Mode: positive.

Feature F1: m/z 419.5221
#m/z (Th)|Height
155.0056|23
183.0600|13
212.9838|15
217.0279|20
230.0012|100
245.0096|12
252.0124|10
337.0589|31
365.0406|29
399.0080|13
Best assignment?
Not annotated. Elutes at 155 s.

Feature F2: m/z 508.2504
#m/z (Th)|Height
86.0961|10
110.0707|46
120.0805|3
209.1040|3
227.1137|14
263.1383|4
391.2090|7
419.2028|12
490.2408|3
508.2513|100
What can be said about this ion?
Ion C22H34N7O7+, likely [M+H]+ of C22H33N7O7; structure open. Elutes at 118 s.
Fragment ions: 86.0961 C5H12N+; 110.0707 C5H8N3+; 120.0805 C8H10N+; 227.1137 C9H15N4O3+; 263.1383 C14H19N2O3+; 391.2090 C18H27N6O4+ loss of C4H7NO3; 419.2028 C19H27N6O5+ loss of C3H7NO2; 490.2408 C22H32N7O6+ loss of H2O; 508.2513 precursor
Chance of each structure for C22H33N7O7 [M+H]+: CCC(C)C(NC(=O)CNC(=O)C1CCC(=O)N1)C(=O)NC(Cc1cnc[nH]1)C(=O)NC(C)C(=O)O (in silico): 21%; something else: 79%

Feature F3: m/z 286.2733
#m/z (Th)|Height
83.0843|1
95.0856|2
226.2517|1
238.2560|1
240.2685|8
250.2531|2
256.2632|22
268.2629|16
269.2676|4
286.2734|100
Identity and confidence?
Ion C17H36NO2+, likely [M+H]+ of C17H35NO2; structure open. Elutes at 246 s.
Fragment ions: 83.0843 C6H11+; 95.0856 C7H11+ loss of C10H25NO2; 226.2517 C15H32N+ loss of C2H4O2; 240.2685 C16H34N+ loss of CH2O2; 250.2531 C17H32N+ loss of 2 H2O; 256.2632 C16H34NO+ loss of CH2O; 268.2629 C17H34NO+ loss of H2O; 286.2734 precursor
Chance of each structure for C17H35NO2 [M+H]+: 3-dehydro-15-methylhexadecasphinganine, CC(C)CCCCCCCCCCCC(=O)C(N)CO: 16%; 2-amino-1-hydroxyheptadecan-3-one, CCCCCCCCCCCCCCC(=O)C(N)CO: 7%; something else: 77%

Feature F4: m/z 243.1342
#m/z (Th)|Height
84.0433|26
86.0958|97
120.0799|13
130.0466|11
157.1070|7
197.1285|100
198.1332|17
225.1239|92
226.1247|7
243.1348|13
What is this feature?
Ion C11H19N2O4+, likely [M+H]+ of C11H18N2O4; structure open. Elutes at 123 s.
Fragment ions: 84.0433 C4H6NO+ loss of C7H13NO3; 86.0958 C5H12N+ loss of C6H7NO4; 120.0799 C8H10N+ loss of C3H9NO4; 197.1285 C10H17N2O2+ loss of CH2O2; 225.1239 C11H17N2O3+ loss of H2O; 243.1348 precursor
Chance of each structure for C11H18N2O4 [M+H]+: CC(C)CC1NC(=O)C(CCC(=O)O)NC1=O: 38%; Pyroglutamylleucine, CC(C)CC(NC(=O)C1CCC(=O)N1)C(=O)O: 6%; 3-(5-butan-2-yl-3,6-dioxopiperazin-2-yl)propanoic acid, CCC(C)C1NC(=O)C(CCC(=O)O)NC1=O: 6%; something else: 50%

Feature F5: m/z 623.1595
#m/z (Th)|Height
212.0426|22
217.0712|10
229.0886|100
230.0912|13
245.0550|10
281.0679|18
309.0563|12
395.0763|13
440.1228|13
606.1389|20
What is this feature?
Not annotated. Elutes at 174 s.

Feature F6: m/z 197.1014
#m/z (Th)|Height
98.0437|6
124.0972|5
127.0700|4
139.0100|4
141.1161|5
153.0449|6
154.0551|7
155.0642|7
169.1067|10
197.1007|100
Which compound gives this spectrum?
No annotation. Elutes at 186 s.

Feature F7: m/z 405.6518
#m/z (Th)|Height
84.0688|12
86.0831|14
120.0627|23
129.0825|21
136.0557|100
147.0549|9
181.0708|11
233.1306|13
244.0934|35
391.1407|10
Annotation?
No annotation. Elutes at 134 s.

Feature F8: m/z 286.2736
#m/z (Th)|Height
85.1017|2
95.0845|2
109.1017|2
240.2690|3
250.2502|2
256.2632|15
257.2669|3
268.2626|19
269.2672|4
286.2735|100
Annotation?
Ion C17H36NO2+, likely [M+H]+ of C17H35NO2; structure open. Elutes at 248 s.
Fragment ions: 85.1017 C6H13+; 95.0845 C7H11+ loss of C10H25NO2; 109.1017 C8H13+ loss of C9H23NO2; 240.2690 C16H34N+ loss of CH2O2; 256.2632 C16H34NO+ loss of CH2O; 268.2626 C17H34NO+ loss of H2O; 286.2735 precursor
Chance of each structure for C17H35NO2 [M+H]+: 3-dehydro-15-methylhexadecasphinganine, CC(C)CCCCCCCCCCCC(=O)C(N)CO: 16%; 2-amino-1-hydroxyheptadecan-3-one, CCCCCCCCCCCCCCC(=O)C(N)CO: 7%; something else: 77%

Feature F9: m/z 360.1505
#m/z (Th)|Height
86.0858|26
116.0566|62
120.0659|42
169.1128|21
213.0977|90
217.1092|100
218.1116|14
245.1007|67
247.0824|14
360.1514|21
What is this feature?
Unknown. Elutes at 132 s.

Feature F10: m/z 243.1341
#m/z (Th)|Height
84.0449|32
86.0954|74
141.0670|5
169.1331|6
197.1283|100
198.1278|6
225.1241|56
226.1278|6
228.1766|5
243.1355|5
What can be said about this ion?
Ion C11H19N2O4+, likely [M+H]+ of C11H18N2O4; structure open. Elutes at 121 s.
Fragment ions: 84.0449 C4H6NO+ loss of C7H13NO3; 86.0954 C5H12N+ loss of C6H7NO4; 169.1331 C9H17N2O+ loss of C2H2O3; 197.1283 C10H17N2O2+ loss of CH2O2; 225.1241 C11H17N2O3+ loss of H2O; 243.1355 precursor
Chance of each structure for C11H18N2O4 [M+H]+: 3-(5-butan-2-yl-3,6-dioxopiperazin-2-yl)propanoic acid, CCC(C)C1NC(=O)C(CCC(=O)O)NC1=O: 7%; PyroglutamylIsoleucine, CCC(C)C(NC(=O)C1CCC(=O)N1)C(=O)O: 6%; Pyroglutamylleucine, CC(C)CC(NC(=O)C1CCC(=O)N1)C(=O)O: 5%; something else: 82%

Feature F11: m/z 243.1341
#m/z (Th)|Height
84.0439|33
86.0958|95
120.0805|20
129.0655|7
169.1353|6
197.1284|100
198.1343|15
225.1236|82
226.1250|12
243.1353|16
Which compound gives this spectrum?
Ion C11H19N2O4+, likely [M+H]+ of C11H18N2O4; structure open. Elutes at 120 s.
Fragment ions: 84.0439 C4H6NO+ loss of C7H13NO3; 86.0958 C5H12N+ loss of C6H7NO4; 120.0805 C8H10N+ loss of C3H9NO4; 129.0655 C5H9N2O2+ loss of C6H10O2; 197.1284 C10H17N2O2+ loss of CH2O2; 225.1236 C11H17N2O3+ loss of H2O; 243.1353 precursor
Chance of each structure for C11H18N2O4 [M+H]+: 3-(5-butan-2-yl-3,6-dioxopiperazin-2-yl)propanoic acid, CCC(C)C1NC(=O)C(CCC(=O)O)NC1=O: 7%; PyroglutamylIsoleucine, CCC(C)C(NC(=O)C1CCC(=O)N1)C(=O)O: 6%; Pyroglutamylleucine, CC(C)CC(NC(=O)C1CCC(=O)N1)C(=O)O: 5%; something else: 82%

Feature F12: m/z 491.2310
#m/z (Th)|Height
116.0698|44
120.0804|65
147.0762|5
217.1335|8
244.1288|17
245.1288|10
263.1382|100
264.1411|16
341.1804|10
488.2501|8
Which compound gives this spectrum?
Ion C24H35N4O5S+, likely [M+H]+ of C24H34N4O5S; structure open. Class: Polypeptides. Elutes at 114 s.
Fragment ions: 116.0698 C5H10NO2+; 120.0804 C8H10N+; 147.0762 C5H11N2O3+; 217.1335 C13H17N2O+; 244.1288 C10H18N3O4+; 245.1288 C14H17N2O2+; 263.1382 C14H19N2O3+
Chance of each structure for C24H34N4O5S [M+H]+: CSCCC(NC(=O)C1CCCN1)C(=O)NC(Cc1ccccc1)C(=O)N1CCCC1C(=O)O (in silico): 15%; something else: 85%

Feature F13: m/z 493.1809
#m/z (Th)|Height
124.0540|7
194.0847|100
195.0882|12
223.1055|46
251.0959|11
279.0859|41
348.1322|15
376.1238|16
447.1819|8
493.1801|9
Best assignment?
Unknown. Elutes at 183 s.

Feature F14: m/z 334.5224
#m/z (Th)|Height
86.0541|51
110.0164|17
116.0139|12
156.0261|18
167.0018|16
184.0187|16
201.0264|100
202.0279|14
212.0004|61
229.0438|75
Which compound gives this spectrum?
Not annotated. Elutes at 154 s.

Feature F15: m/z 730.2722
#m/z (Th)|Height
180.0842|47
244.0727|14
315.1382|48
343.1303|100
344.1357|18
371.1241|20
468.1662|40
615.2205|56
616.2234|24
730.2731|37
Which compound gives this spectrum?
Unassigned. Elutes at 188 s.

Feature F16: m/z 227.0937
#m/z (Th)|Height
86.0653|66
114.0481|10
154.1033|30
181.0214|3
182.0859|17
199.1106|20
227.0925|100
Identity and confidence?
Not annotated. Elutes at 169 s.

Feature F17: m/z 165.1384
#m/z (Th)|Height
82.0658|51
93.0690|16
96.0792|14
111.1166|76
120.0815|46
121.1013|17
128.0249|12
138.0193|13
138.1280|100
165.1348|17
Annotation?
Ion C10H17N2+, likely [M+H]+ of C10H16N2; structure open. Elutes at 196 s.
Fragment ions: 82.0658 C5H8N+ loss of C5H9N; 93.0690 C7H9+ loss of C3H8N2; 96.0792 C6H10N+ loss of C4H7N; 111.1166 C8H15+ loss of C2H2N2; 120.0815 C8H10N+ loss of C2H7N; 121.1013 C9H13+ loss of CH4N2; 138.1280 C9H16N+ loss of HCN
Chance of each structure for C10H16N2 [M+H]+: 2,5-diisocyano-2,5-dimethylhexane, [C-]#[N+]C(C)(C)CCC(C)(C)[N+]#[C-]: 30%; 1,8-diisocyanooctane, [C-]#[N+]CCCCCCCC[N+]#[C-]: 15%; 2,2,5,5-tetramethylhexanedinitrile, CC(C)(C#N)CCC(C)(C)C#N: 11%; 2,5-diisocyano-2,4-dimethylhexane, [C-]#[N+]C(C)C(C)CC(C)(C)[N+]#[C-]: 5%; something else: 39%

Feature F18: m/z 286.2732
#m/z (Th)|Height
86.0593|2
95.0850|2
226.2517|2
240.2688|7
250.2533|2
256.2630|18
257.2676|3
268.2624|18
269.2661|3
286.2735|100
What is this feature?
Ion C17H36NO2+, likely [M+H]+ of C17H35NO2; structure open. Elutes at 246 s.
Fragment ions: 86.0593 C4H8NO+; 95.0850 C7H11+ loss of C10H25NO2; 226.2517 C15H32N+ loss of C2H4O2; 240.2688 C16H34N+ loss of CH2O2; 250.2533 C17H32N+ loss of 2 H2O; 256.2630 C16H34NO+ loss of CH2O; 268.2624 C17H34NO+ loss of H2O; 286.2735 precursor
Chance of each structure for C17H35NO2 [M+H]+: 3-dehydro-15-methylhexadecasphinganine, CC(C)CCCCCCCCCCCC(=O)C(N)CO: 16%; 2-amino-1-hydroxyheptadecan-3-one, CCCCCCCCCCCCCCC(=O)C(N)CO: 7%; something else: 77%

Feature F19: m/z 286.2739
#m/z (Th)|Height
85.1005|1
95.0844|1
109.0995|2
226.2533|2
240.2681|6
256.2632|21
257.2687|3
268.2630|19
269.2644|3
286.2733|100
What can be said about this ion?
Ion C17H36NO2+, likely [M+H]+ of C17H35NO2; structure open. Elutes at 241 s.
Fragment ions: 85.1005 C6H13+; 95.0844 C7H11+ loss of C10H25NO2; 226.2533 C15H32N+ loss of C2H4O2; 240.2681 C16H34N+ loss of CH2O2; 256.2632 C16H34NO+ loss of CH2O; 268.2630 C17H34NO+ loss of H2O; 286.2733 precursor
Chance of each structure for C17H35NO2 [M+H]+: 3-dehydro-15-methylhexadecasphinganine, CC(C)CCCCCCCCCCCC(=O)C(N)CO: 16%; 2-amino-1-hydroxyheptadecan-3-one, CCCCCCCCCCCCCCC(=O)C(N)CO: 7%; something else: 77%

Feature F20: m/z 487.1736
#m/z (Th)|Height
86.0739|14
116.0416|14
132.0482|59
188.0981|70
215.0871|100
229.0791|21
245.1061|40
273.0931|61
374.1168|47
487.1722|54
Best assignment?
Unknown. Elutes at 177 s.

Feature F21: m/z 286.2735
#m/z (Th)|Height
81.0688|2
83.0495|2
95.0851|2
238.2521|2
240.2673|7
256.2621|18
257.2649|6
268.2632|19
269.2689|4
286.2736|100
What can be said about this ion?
Ion C17H36NO2+, likely [M+H]+ of C17H35NO2; structure open. Elutes at 248 s.
Fragment ions: 81.0688 C6H9+; 83.0495 C5H7O+; 95.0851 C7H11+ loss of C10H25NO2; 238.2521 C16H32N+ loss of CH4O2; 240.2673 C16H34N+ loss of CH2O2; 256.2621 C16H34NO+ loss of CH2O; 268.2632 C17H34NO+ loss of H2O; 286.2736 precursor
Chance of each structure for C17H35NO2 [M+H]+: 3-dehydro-15-methylhexadecasphinganine, CC(C)CCCCCCCCCCCC(=O)C(N)CO: 15%; 2-amino-1-hydroxyheptadecan-3-one, CCCCCCCCCCCCCCC(=O)C(N)CO: 7%; something else: 78%

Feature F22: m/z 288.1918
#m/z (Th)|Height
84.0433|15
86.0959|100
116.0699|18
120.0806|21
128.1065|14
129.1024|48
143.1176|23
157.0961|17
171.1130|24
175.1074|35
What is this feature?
Ion C13H26N3O4+, likely [M+H]+ of C13H25N3O4; structure open. Class: Polypeptides. Elutes at 119 s.
Fragment ions: 84.0433 C4H6NO+; 86.0959 C5H12N+; 116.0699 C5H10NO2+ loss of C8H16N2O2; 120.0806 C8H10N+ loss of C5H16N2O4; 128.1065 C7H14NO+ loss of C6H12N2O3; 129.1024 C6H13N2O+ loss of C7H13NO3; 143.1176 C7H15N2O+ loss of C6H11NO3; 157.0961 C7H13N2O2+ loss of C6H13NO2; 171.1130 C8H15N2O2+ loss of C5H11NO2; 175.1074 C7H15N2O3+ loss of C6H11NO
Chance of each structure for C13H25N3O4 [M+H]+: Leu-Gly-Val, CC(C)CC(N)C(=O)NCC(=O)NC(C(=O)O)C(C)C: 28%; Ile-Gly-Val, CCC(C)C(N)C(=O)NCC(=O)NC(C(=O)O)C(C)C: 17%; something else: 55%

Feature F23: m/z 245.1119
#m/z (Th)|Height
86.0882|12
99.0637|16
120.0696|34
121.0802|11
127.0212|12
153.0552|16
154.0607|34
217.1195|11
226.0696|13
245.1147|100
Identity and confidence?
No confident match or formula. Elutes at 191 s.

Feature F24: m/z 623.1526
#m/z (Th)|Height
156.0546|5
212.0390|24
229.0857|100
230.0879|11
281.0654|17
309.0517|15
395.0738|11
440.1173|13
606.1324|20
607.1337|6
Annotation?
Not annotated. Elutes at 173 s.

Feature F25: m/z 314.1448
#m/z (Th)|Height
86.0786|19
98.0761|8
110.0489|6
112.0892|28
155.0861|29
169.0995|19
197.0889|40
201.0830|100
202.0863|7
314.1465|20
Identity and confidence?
Unassigned. Elutes at 135 s.

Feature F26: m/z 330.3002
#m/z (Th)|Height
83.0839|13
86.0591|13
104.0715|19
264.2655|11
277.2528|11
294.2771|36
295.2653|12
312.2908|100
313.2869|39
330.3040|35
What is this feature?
Composition C19H40NO3+; not identified further. Elutes at 246 s.
Fragment ions: 86.0591 C4H8NO+; 104.0715 C4H10NO2+; 277.2528 C19H33O+ loss of 2 H2O + NH3; 294.2771 C19H36NO+ loss of 2 H2O; 312.2908 C19H38NO2+ loss of H2O

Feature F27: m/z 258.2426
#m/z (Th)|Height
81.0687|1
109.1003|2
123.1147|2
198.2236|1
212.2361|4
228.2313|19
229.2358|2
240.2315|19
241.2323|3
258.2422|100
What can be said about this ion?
Ion C15H32NO2+, likely [M+H]+ of C15H31NO2; structure open. Elutes at 213 s.
Fragment ions: 81.0687 C6H9+ loss of C9H23NO2; 109.1003 C8H13+ loss of C7H19NO2; 212.2361 C14H30N+ loss of CH2O2; 228.2313 C14H30NO+ loss of CH2O; 240.2315 C15H30NO+ loss of H2O; 258.2422 precursor

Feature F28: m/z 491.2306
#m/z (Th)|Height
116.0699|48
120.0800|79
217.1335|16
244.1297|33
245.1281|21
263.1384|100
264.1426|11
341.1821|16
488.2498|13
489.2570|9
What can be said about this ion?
Ion C24H35N4O5S+, likely [M+H]+ of C24H34N4O5S; structure open. Elutes at 116 s.
Fragment ions: 116.0699 C5H10NO2+; 120.0800 C8H10N+; 217.1335 C13H17N2O+; 245.1281 C14H17N2O2+; 263.1384 C14H19N2O3+
Chance of each structure for C24H34N4O5S [M+H]+: CSCCC(NC(=O)C1CCCN1)C(=O)NC(Cc1ccccc1)C(=O)N1CCCC1C(=O)O (in silico): 15%; something else: 85%

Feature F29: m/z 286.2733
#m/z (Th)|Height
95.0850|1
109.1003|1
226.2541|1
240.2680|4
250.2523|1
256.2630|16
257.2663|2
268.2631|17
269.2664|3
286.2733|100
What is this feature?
Ion C17H36NO2+, likely [M+H]+ of C17H35NO2; structure open. Elutes at 242 s.
Fragment ions: 95.0850 C7H11+ loss of C10H25NO2; 109.1003 C8H13+ loss of C9H23NO2; 240.2680 C16H34N+ loss of CH2O2; 250.2523 C17H32N+ loss of 2 H2O; 256.2630 C16H34NO+ loss of CH2O; 268.2631 C17H34NO+ loss of H2O; 286.2733 precursor
Chance of each structure for C17H35NO2 [M+H]+: 3-dehydro-15-methylhexadecasphinganine, CC(C)CCCCCCCCCCCC(=O)C(N)CO: 16%; 2-amino-1-hydroxyheptadecan-3-one, CCCCCCCCCCCCCCC(=O)C(N)CO: 7%; something else: 77%

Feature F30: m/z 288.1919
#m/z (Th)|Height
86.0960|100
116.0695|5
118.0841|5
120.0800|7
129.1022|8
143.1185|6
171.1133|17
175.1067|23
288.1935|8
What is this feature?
Ion C13H26N3O4+, likely [M+H]+ of C13H25N3O4; structure open. Class: Polypeptides. Elutes at 121 s.
Fragment ions: 86.0960 C5H12N+; 116.0695 C5H10NO2+ loss of C8H16N2O2; 120.0800 C8H10N+ loss of C5H16N2O4; 129.1022 C6H13N2O+ loss of C7H13NO3; 143.1185 C7H15N2O+ loss of C6H11NO3; 171.1133 C8H15N2O2+ loss of C5H11NO2; 175.1067 C7H15N2O3+ loss of C6H11NO; 288.1935 precursor
Chance of each structure for C13H25N3O4 [M+H]+: Leu-Gly-Val, CC(C)CC(N)C(=O)NCC(=O)NC(C(=O)O)C(C)C: 28%; Ile-Gly-Val, CCC(C)C(N)C(=O)NCC(=O)NC(C(=O)O)C(C)C: 17%; something else: 55%

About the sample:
Species named by the depositors: Homo sapiens
Instrument: maXis
Setting: anaerobic
Strain: Bifidobacterium sp. MSTE12
Medium: tryptic soy broth
Material: culture supernatant
Method: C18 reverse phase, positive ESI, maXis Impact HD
Extract: SPE, 100% methanol elution
Project: HMP cultures full set
Keywords: bacteria, cultures, gut
